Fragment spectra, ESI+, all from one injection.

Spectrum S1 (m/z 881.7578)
strong (>30%): 881.7578 [C55H102NaO6+ precursor]
medium (5-30%): 95.0861 [C7H11+] 577.5203 599.5021 [C37H68NaO4+] 603.5361 625.5173 [C39H70NaO4+]
weak (<5%): 81.0706 [C6H9+] 83.0862 [C6H11+] 97.1017 [C7H13+] 97.9735 109.1017 [C8H13+] 121.1015 [C9H13+] 123.1173 [C9H15+] 265.2531 [C18H33O+]
Which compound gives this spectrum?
C55H102NaO6+; most likely C55H102O6 as [M+Na]+. No structure assigned. Likely class: Glycerolipids. Estimated probability 0.93. tR 22.2 min. Collision energy 27.5.

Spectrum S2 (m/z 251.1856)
strong (>30%): 59.0500 [C3H7O+ (C9H20O4 lost)] 98.9848 101.0966 [C6H13O+ (C6H14O4 lost)]
medium (5-30%): 57.0344 [C3H5O+ (C9H22O4 lost)] 83.0863 [C6H11+ (C6H16O5 lost)] 89.0604 [C4H9O2+ (C8H18O3 lost)] 117.0914 [C6H13O2+ (C6H14O3 lost)] 133.0863 [C6H13O3+ (C6H14O2 lost)] 149.0236 153.0701 159.0420
weak (<5%): 174.9925 191.1048 233.1904
Which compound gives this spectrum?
C12H27O5+; most likely C12H26O5 as [M+H]+. No structure assigned. Likely class: Organooxygen compounds. Estimated probability 0.98. tR 22.2 min. Collision energy 27.5.
Structure candidates for C12H26O5 [M+H]+, most likely first: 31% Tetrapropylene glycol, CC(O)COC(C)COC(C)COC(C)CO | 6% 1-[2-[2-(2-hydroxypropoxy)propoxy]propoxy]propan-2-ol, CC(O)COCC(C)OCC(C)OCC(C)O | 5% 3-[3-[3-(3-hydroxypropoxy)propoxy]propoxy]propan-1-ol, OCCCOCCCOCCCOCCCO | 3% CC(O)COC(C)COCC(C)OCC(C)O | 55% none of these

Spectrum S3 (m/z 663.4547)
strong (>30%): 495.2669 [C30H40O4P+ (C12H24 lost)] 551.3295 [C34H48O4P+ (C8H16 lost)]
medium (5-30%): 439.2044 [C26H32O4P+] 555.3248 607.3923 [C38H56O4P+ (C4H8 lost)] 611.3880
weak (<5%): 55.0296 57.0707 97.0068 383.1409 [C22H24O4P+]
What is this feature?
[M+H]+ of Tris(2,4-di-tert-butylphenyl)phosphate (C42H63O4P); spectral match. CC(C)(C)c1ccc(OP(=O)(Oc2ccc(C(C)(C)C)cc2C(C)(C)C)Oc2ccc(C(C)(C)C)cc2C(C)(C)C)c(C(C)(C)C)c1. Class: Organic acids and derivatives > Organic phosphoric acids and derivatives. tR 22.2 min. Collision energy 27.5.

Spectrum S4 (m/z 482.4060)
strong (>30%): 89.0604 133.0863 177.1124 283.1756 [C12H27O7+ (C13H29N lost)]
medium (5-30%): 82.9456 90.9773 97.0061 107.0707 [C4H11O3+] 149.1177 [C7H17O3+] 195.1232 [C8H19O5+] 218.9203
weak (<5%): 135.0033 158.9647 239.1494
What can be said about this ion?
C25H56NO7+; most likely C25H52O7 as [M+NH4]+. No structure assigned. Likely class: Organooxygen compounds. Estimated probability 0.90. tR 22.2 min. Collision energy 27.5.
Structure candidates for C25H52O7 [M+NH4]+, most likely first: 27% CCCCCCCCCCCCCOCCOCCOCCOCCOCCOCCO | 8% CCCCCCCCCCCC(C)OCCOCCOCCOCCOCCOCCO (in silico) | 65% none of these

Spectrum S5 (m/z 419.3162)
strong (>30%): 71.0863 [C5H11+] 107.0497 [C7H7O+] 149.0237 [C8H5O3+]
medium (5-30%): 57.0708 [C4H9+] 85.1019 [C6H13+] 97.0085 149.0599 [C9H9O2+]
weak (<5%): 80.9485 97.0051 121.0652 167.0341 191.0707 [C11H11O3+] 209.0811 307.1096
What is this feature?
The ion is C26H43O4+. Estimated probability 1.00. tR 22.2 min. Collision energy 27.5.

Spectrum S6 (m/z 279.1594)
strong (>30%): 149.0236 [C8H5O3+ (C8H18O lost)]
medium (5-30%): 57.0708 [C4H9+] 191.0706 [C11H11O3+ (C5H12O lost)] 209.0812 [C11H13O4+ (C5H10 lost)]
weak (<5%): 167.0342 [C8H7O4+ (C8H16 lost)]
Best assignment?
C16H23O4+; most likely C16H22O4 as [M+H]+. No structure assigned. Likely class: Benzene and substituted derivatives. Estimated probability 0.96. tR 22.2 min. Collision energy 27.5.
Structure candidates for C16H22O4 [M+H]+, most likely first: 6% 2-O-pentan-2-yl 1-O-propyl benzene-1,2-dicarboxylate, CCCOC(=O)c1ccccc1C(=O)OC(C)CCC | 4% Dibutyl phthalate, CCCCOC(=O)c1ccccc1C(=O)OCCCC | 3% Diisobutyl phthalate, CC(C)COC(=O)c1ccccc1C(=O)OCC(C)C | 87% none of these

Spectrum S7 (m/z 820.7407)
strong (>30%): 547.4734 [C35H63O4+] 549.4891 [C35H65O4+]
medium (5-30%): 57.0707 [C4H9+] 69.0707 [C5H9+] 71.0863 [C5H11+] 81.0706 [C6H9+] 83.0862 [C6H11+] 95.0861 [C7H11+] 97.1018 [C7H13+] 109.1017 [C8H13+] 121.1016 [C9H13+] 135.1171 [C10H15+] 237.2216 [C16H29O+] 521.4564
Best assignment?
triacylglycerol; TG 48:2; C51H94O6; [M+NH4]+. tR 22.3 min. Collision energy 27.5.

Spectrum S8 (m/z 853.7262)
strong (>30%): 853.7266 [C53H98NaO6+ precursor]
medium (5-30%): 66.0137 81.0706 [C6H9+] 83.0862 [C6H11+] 95.0861 [C7H11+] 97.1017 [C7H13+] 549.4888 571.4706 [C35H64NaO4+] 575.5044 577.5200 597.4865 [C37H66NaO4+] 599.5024 [C37H68NaO4+]
weak (<5%): 71.0863 [C5H11+] 109.1018 [C8H13+]
Annotation?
C53H98NaO6+; most likely C53H98O6 as [M+Na]+. No structure assigned. Likely class: Glycerolipids. Estimated probability 0.95. tR 22.3 min. Collision energy 27.5.

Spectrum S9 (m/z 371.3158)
strong (>30%): 71.0863 [C5H11+] 101.0602 [C5H9O2+] 111.0445 [C6H7O2+] 129.0550 [C6H9O3+] 147.0654 [C6H11O4+]
medium (5-30%): 57.0708 [C4H9+] 91.0580 95.0861 161.1328 171.1018 189.1124 231.1596 285.0103 329.0841
What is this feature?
[M+H]+ of C22H42O4. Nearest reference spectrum Di(2-ethylhexyl) adipate, CCCCC(CC)COC(=O)CCCCC(=O)OCC(CC)CCCC; the fit is partial, so an isomer is as likely. Compound class: Fatty Acyls. tR 22.3 min. Collision energy 27.5.

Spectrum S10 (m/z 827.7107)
strong (>30%): 571.4705 [C35H64NaO4+] 827.7106 [C51H96NaO6+ precursor]
medium (5-30%): 71.0863 [C5H11+] 81.0706 [C6H9+] 83.0862 [C6H11+] 85.1019 [C6H13+] 95.0861 [C7H11+] 549.4889 551.5043 573.4863 [C35H66NaO4+]
weak (<5%): 91.9681 109.1016 [C8H13+] 123.1172 [C9H15+] 554.5141
Best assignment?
C51H96NaO6+; most likely C51H96O6 as [M+Na]+. No structure assigned. Likely class: Glycerolipids. Estimated probability 0.95. tR 22.3 min. Collision energy 27.5.

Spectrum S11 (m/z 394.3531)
strong (>30%): 89.0603 133.0862 195.1231 [C8H19O5+ (C13H29N lost)]
medium (5-30%): 57.0707 [C4H9+] 71.0862 [C5H11+] 97.0079 107.0707 [C4H11O3+] 149.1177 [C7H17O3+] 151.0968 [C6H15O4+] 167.1275 177.1123 377.2643
weak (<5%): 85.1020 [C6H13+] 386.1237
What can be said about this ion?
C21H48NO5+; most likely C21H44O5 as [M+NH4]+. No structure assigned. Likely class: Organooxygen compounds. Estimated probability 0.95. tR 22.4 min. Collision energy 27.5.
Structure candidates for C21H44O5 [M+NH4]+, most likely first: 13% 2-[2-[2-(2-tridecoxyethoxy)ethoxy]ethoxy]ethanol, CCCCCCCCCCCCCOCCOCCOCCOCCO | 6% 2-[2-[2-(2-tridecan-7-yloxyethoxy)ethoxy]ethoxy]ethanol, CCCCCCC(CCCCCC)OCCOCCOCCOCCO | 4% CCCCCCCCCCCC(C)OCCOCCOCCOCCO (in silico) | 77% none of these

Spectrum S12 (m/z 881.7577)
strong (>30%): 881.7579 [C55H102NaO6+ precursor]
medium (5-30%): 81.0706 [C6H9+] 95.0862 [C7H11+] 109.1016 [C8H13+] 577.5200 599.5023 [C37H68NaO4+] 603.5355 625.5173 [C39H70NaO4+]
weak (<5%): 71.0863 [C5H11+] 83.0863 [C6H11+] 85.1019 [C6H13+] 97.9734 123.1173 [C9H15+] 265.2529 [C18H33O+]
Which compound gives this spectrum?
C55H102NaO6+; most likely C55H102O6 as [M+Na]+. No structure assigned. Likely class: Glycerolipids. Estimated probability 0.92. tR 22.4 min. Collision energy 27.5.

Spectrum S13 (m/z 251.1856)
strong (>30%): 59.0500 [C3H7O+ (C9H20O4 lost)] 98.9848 101.0967 [C6H13O+ (C6H14O4 lost)]
medium (5-30%): 57.0344 [C3H5O+ (C9H22O4 lost)] 83.0863 [C6H11+ (C6H16O5 lost)] 89.0604 [C4H9O2+ (C8H18O3 lost)] 95.0498 [C6H7O+ (C6H20O4 lost)] 97.0071 117.0915 [C6H13O2+ (C6H14O3 lost)] 133.0862 [C6H13O3+ (C6H14O2 lost)] 149.0237 153.0702 159.0420 233.1905
Which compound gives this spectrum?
C12H27O5+; most likely C12H26O5 as [M+H]+. No structure assigned. Likely class: Organooxygen compounds. Estimated probability 0.98. tR 22.4 min. Collision energy 27.5.
Structure candidates for C12H26O5 [M+H]+, most likely first: 31% Tetrapropylene glycol, CC(O)COC(C)COC(C)COC(C)CO | 6% 1-[2-[2-(2-hydroxypropoxy)propoxy]propoxy]propan-2-ol, CC(O)COCC(C)OCC(C)OCC(C)O | 5% 3-[3-[3-(3-hydroxypropoxy)propoxy]propoxy]propan-1-ol, OCCCOCCCOCCCOCCCO | 3% CC(O)COC(C)COCC(C)OCC(C)O | 55% none of these

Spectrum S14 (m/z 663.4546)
strong (>30%): 495.2668 [C30H40O4P+ (C12H24 lost)] 551.3294 [C34H48O4P+ (C8H16 lost)]
medium (5-30%): 439.2043 [C26H32O4P+] 555.3244 607.3931 [C38H56O4P+ (C4H8 lost)] 611.3887
weak (<5%): 55.0297 383.1408 [C22H24O4P+]
Annotation?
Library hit: Tris(2,4-di-tert-butylphenyl)phosphate; C42H63O4P; [M+H]+; CC(C)(C)c1ccc(OP(=O)(Oc2ccc(C(C)(C)C)cc2C(C)(C)C)Oc2ccc(C(C)(C)C)cc2C(C)(C)C)c(C(C)(C)C)c1. (Organic acids and derivatives / Organic phosphoric acids and derivatives). tR 22.4 min. Collision energy 27.5.

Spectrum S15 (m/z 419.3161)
strong (>30%): 71.0863 [C5H11+] 107.0497 [C7H7O+]
medium (5-30%): 57.0708 [C4H9+] 85.1019 [C6H13+] 149.0237 [C8H5O3+] 149.0602 [C9H9O2+] 209.0813 [C11H13O4+]
weak (<5%): 97.0078 121.0653 [C8H9O+] 167.0344 191.0707
What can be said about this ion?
C26H43O4+; most likely C26H42O4 as [M+H]+. No structure assigned. Estimated probability 0.98. tR 22.4 min. Collision energy 27.5.

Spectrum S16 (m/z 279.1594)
strong (>30%): 149.0236 [C8H5O3+ (C8H18O lost)]
medium (5-30%): 57.0708 [C4H9+] 167.0342 [C8H7O4+ (C8H16 lost)] 191.0706 [C11H11O3+ (C5H12O lost)] 209.0812 [C11H13O4+ (C5H10 lost)]
Annotation?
C16H23O4+; most likely C16H22O4 as [M+H]+. No structure assigned. Likely class: Benzene and substituted derivatives. Estimated probability 0.96. tR 22.4 min. Collision energy 27.5.
Structure candidates for C16H22O4 [M+H]+, most likely first: 6% 2-O-pentan-2-yl 1-O-propyl benzene-1,2-dicarboxylate, CCCOC(=O)c1ccccc1C(=O)OC(C)CCC | 4% Dibutyl phthalate, CCCCOC(=O)c1ccccc1C(=O)OCCCC | 3% Diisobutyl phthalate, CC(C)COC(=O)c1ccccc1C(=O)OCC(C)C | 87% none of these

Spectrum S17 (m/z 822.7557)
strong (>30%): 549.4890 [C35H65O4+] 551.5043 [C35H67O4+]
medium (5-30%): 57.0708 [C4H9+] 69.0707 [C5H9+] 71.0863 [C5H11+] 81.0706 [C6H9+] 83.0862 [C6H11+] 85.1019 [C6H13+] 95.0861 [C7H11+] 97.1018 [C7H13+] 109.1017 [C8H13+] 123.1172 [C9H15+] 239.2372 [C16H31O+] 523.4731 [C33H63O4+]
Identity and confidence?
triacylglycerol; TG 48:1; C51H96O6; [M+NH4]+. tR 22.4 min. Collision energy 27.5.

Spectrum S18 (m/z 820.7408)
strong (>30%): 95.0861 [C7H11+] 547.4735 [C35H63O4+] 549.4888 [C35H65O4+]
medium (5-30%): 57.0707 [C4H9+] 69.0707 [C5H9+] 71.0863 [C5H11+] 81.0706 [C6H9+] 83.0862 [C6H11+] 97.1018 [C7H13+] 109.1017 [C8H13+] 121.1017 [C9H13+] 123.1172 [C9H15+] 135.1171 [C10H15+] 237.2219 [C16H29O+]
Annotation?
triacylglycerol; TG 48:2; C51H94O6; [M+NH4]+. tR 22.4 min. Collision energy 27.5.

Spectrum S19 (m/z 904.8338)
strong (>30%): 81.0706 [C6H9+] 95.0862 [C7H11+] 577.5200 [C37H69O4+] 603.5358 [C39H71O4+] 605.5516 [C39H73O4+] 631.5671 [C41H75O4+]
medium (5-30%): 67.0551 [C5H7+] 69.0707 [C5H9+] 71.0863 [C5H11+] 83.0862 [C6H11+] 97.1018 [C7H13+] 109.1017 [C8H13+] 135.1171 [C10H15+] 265.2529 [C18H33O+]
Annotation?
[M+NH4]+ of TG 54:2, C57H106O6 (rule-based lipid annotation). Only the total of carbons and double bonds is known. tR 22.5 min. Collision energy 27.5.

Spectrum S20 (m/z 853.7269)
strong (>30%): 853.7265 [C53H98NaO6+ precursor]
medium (5-30%): 81.0706 [C6H9+] 83.0862 [C6H11+] 95.0861 [C7H11+] 109.1017 [C8H13+] 549.4888 571.4706 [C35H64NaO4+] 575.5043 577.5205 597.4865 [C37H66NaO4+] 599.5021 [C37H68NaO4+]
weak (<5%): 71.0863 [C5H11+] 94.8588 97.1017 [C7H13+]
What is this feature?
C53H98NaO6+; most likely C53H98O6 as [M+Na]+. No structure assigned. Likely class: Glycerolipids. Estimated probability 0.95. tR 22.5 min. Collision energy 27.5.

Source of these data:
Organism: Homo sapiens
Instrument: Thermo Q Exactive Orbitrap
Strain: TERT-hWA
Time: day 19
Method: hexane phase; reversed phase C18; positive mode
Extract: hexane phase
Treatment: adipogenic differentiation cocktail
Material: Adipocyte spheroids
Title: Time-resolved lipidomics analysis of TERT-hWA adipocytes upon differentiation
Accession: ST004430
